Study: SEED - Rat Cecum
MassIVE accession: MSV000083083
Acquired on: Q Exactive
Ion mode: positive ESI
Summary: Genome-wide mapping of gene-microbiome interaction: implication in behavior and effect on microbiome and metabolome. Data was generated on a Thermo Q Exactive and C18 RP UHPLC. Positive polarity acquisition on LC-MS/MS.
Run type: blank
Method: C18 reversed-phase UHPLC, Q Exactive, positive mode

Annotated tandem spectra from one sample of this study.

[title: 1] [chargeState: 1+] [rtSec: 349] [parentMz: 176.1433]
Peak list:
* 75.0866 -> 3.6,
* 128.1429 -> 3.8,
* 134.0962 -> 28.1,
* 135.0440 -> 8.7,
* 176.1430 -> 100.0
Composition C12H18N+; not identified further.
Peaks:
  134.0962 C9H12N+
  176.1430 C12H18N+ precursor

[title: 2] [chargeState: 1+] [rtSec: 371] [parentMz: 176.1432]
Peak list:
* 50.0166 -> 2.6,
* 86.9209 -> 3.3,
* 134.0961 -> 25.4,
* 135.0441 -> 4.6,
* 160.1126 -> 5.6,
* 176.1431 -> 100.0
Composition C12H18N+; not identified further.
Peaks:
  134.0961 C9H12N+
  160.1126 C11H14N+
  176.1431 C12H18N+ precursor

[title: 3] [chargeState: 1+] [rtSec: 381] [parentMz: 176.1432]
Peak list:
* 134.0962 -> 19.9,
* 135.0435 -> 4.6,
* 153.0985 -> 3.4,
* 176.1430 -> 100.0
Composition C12H18N+; not identified further.
Peaks:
  134.0962 C9H12N+
  176.1430 C12H18N+ precursor

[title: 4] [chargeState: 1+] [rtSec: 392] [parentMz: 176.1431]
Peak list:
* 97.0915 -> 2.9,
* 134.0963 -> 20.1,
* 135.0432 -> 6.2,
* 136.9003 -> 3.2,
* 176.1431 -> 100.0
Composition C12H18N+; not identified further.
Peaks:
  134.0963 C9H12N+
  176.1431 C12H18N+ precursor

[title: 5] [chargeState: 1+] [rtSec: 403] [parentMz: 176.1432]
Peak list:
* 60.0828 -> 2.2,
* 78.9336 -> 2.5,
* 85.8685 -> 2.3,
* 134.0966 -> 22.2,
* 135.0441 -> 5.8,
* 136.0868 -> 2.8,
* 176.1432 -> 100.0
Composition C12H18N+; not identified further.
Peaks:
  134.0966 C9H12N+
  176.1432 C12H18N+ precursor

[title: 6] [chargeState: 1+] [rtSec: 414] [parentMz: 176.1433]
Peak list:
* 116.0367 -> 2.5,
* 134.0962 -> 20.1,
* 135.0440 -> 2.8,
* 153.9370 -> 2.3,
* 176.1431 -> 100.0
Composition C12H18N+; not identified further.
Peaks:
  134.0962 C9H12N+
  176.1431 C12H18N+ precursor

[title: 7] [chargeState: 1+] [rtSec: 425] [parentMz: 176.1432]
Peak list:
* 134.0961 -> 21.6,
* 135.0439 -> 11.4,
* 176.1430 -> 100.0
Composition C12H18N+; not identified further.
Peaks:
  134.0961 C9H12N+
  176.1430 C12H18N+ precursor

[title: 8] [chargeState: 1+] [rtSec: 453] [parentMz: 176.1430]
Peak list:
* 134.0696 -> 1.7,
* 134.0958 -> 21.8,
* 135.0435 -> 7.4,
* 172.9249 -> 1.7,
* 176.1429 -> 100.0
Composition C12H18N+; not identified further.
Peaks:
  134.0958 C9H12N+
  176.1429 C12H18N+ precursor

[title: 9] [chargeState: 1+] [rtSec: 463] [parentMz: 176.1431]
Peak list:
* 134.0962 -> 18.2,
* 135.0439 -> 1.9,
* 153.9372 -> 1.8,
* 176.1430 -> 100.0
Composition C12H18N+; not identified further.
Peaks:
  134.0962 C9H12N+
  176.1430 C12H18N+ precursor

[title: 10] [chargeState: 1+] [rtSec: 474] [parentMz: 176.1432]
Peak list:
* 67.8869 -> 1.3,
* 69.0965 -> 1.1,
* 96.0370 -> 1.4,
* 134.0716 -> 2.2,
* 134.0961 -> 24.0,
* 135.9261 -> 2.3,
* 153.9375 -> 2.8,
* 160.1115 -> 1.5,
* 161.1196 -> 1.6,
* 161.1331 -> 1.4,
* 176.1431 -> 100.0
Composition C12H18N+; not identified further.
Peaks:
  134.0961 C9H12N+
  160.1115 C11H14N+
  176.1431 C12H18N+ precursor

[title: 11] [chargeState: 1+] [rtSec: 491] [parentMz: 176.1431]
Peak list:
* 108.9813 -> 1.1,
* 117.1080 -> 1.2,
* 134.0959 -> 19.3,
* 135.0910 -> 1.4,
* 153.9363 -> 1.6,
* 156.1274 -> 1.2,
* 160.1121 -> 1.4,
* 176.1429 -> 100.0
Composition C12H18N+; not identified further.
Peaks:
  134.0959 C9H12N+
  160.1121 C11H14N+
  176.1429 C12H18N+ precursor

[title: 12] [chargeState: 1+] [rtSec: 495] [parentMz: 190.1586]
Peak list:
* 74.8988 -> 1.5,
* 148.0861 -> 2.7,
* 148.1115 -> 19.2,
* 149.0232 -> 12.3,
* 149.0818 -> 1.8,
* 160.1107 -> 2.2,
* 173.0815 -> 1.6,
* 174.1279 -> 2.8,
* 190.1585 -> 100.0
Composition C13H20N+; not identified further.
Possible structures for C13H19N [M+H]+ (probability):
  3,3-dimethyl-6-propan-2-yl-1,2-dihydroindole, CC(C)c1ccc2c(c1)NCC2(C)C 4%
  2-methyl-8-propan-2-yl-1,2,3,4-tetrahydroquinoline, CC1CCc2cccc(C(C)C)c2N1 4%
  3,3-dimethyl-7-propan-2-yl-1,2-dihydroindole, CC(C)c1cccc2c1NCC2(C)C 4%
  none of these 88%
Peaks:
  148.1115 C10H14N+
  174.1279 C12H16N+
  190.1585 C13H20N+ precursor

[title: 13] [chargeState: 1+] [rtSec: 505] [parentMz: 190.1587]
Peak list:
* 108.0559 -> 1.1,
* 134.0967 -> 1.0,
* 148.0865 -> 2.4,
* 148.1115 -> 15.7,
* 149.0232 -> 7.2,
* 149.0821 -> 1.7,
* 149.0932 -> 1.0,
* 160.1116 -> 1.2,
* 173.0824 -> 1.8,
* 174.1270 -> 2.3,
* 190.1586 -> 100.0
Composition C13H20N+; not identified further.
Possible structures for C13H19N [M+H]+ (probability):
  3,3-dimethyl-6-propan-2-yl-1,2-dihydroindole, CC(C)c1ccc2c(c1)NCC2(C)C 4%
  2-methyl-8-propan-2-yl-1,2,3,4-tetrahydroquinoline, CC1CCc2cccc(C(C)C)c2N1 4%
  3,3-dimethyl-7-propan-2-yl-1,2-dihydroindole, CC(C)c1cccc2c1NCC2(C)C 4%
  none of these 88%
Peaks:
  134.0967 C9H12N+
  148.1115 C10H14N+
  160.1116 C11H14N+
  174.1270 C12H16N+
  190.1586 C13H20N+ precursor

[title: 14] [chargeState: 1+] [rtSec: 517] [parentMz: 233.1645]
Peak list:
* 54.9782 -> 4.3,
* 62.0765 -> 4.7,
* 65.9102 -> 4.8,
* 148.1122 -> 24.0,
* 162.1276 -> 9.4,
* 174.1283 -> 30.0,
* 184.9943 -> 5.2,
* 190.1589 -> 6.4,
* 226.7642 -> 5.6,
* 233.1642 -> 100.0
Composition C14H21N2O+; not identified further.
Peaks:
  148.1122 C10H14N+
  162.1276 C11H16N+
  174.1283 C12H16N+
  190.1589 C13H20N+
  233.1642 C14H21N2O+ precursor

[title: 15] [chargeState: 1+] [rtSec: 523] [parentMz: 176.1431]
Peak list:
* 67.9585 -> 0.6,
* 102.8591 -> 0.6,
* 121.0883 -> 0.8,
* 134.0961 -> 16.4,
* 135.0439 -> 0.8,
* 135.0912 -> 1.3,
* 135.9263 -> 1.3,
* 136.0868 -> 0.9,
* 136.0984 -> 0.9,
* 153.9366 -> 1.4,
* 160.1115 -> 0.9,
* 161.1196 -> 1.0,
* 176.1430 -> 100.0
Composition C12H18N+; not identified further.
Peaks:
  134.0961 C9H12N+
  160.1115 C11H14N+
  176.1430 C12H18N+ precursor

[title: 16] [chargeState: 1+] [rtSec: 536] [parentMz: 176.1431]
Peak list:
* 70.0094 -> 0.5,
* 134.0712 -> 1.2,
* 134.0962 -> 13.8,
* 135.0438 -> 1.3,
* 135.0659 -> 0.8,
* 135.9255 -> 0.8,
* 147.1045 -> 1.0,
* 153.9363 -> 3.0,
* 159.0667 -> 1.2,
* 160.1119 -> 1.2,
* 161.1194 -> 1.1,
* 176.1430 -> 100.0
Composition C12H18N+; not identified further.
Peaks:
  134.0962 C9H12N+
  160.1119 C11H14N+
  176.1430 C12H18N+ precursor

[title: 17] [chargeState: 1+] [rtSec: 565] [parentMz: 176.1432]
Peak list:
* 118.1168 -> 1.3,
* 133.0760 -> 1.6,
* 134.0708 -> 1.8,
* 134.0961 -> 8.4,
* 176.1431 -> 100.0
Composition C12H18N+; not identified further.
Peaks:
  134.0961 C9H12N+
  176.1431 C12H18N+ precursor

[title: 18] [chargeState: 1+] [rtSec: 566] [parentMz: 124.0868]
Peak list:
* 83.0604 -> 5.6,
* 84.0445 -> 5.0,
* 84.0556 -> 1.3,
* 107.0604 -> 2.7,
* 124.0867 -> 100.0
Composition C6H10N3+; not identified further.
Peaks:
  83.0604 C4H7N2+
  84.0556 C3H6N3+
  107.0604 C6H7N2+
  124.0867 C6H10N3+ precursor

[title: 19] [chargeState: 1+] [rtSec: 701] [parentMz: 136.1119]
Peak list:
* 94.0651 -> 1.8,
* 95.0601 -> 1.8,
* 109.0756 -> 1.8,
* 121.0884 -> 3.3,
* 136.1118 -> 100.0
Composition C9H14N+; not identified further.
Peaks:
  94.0651 C6H8N+
  121.0884 C8H11N+•
  136.1118 C9H14N+ precursor
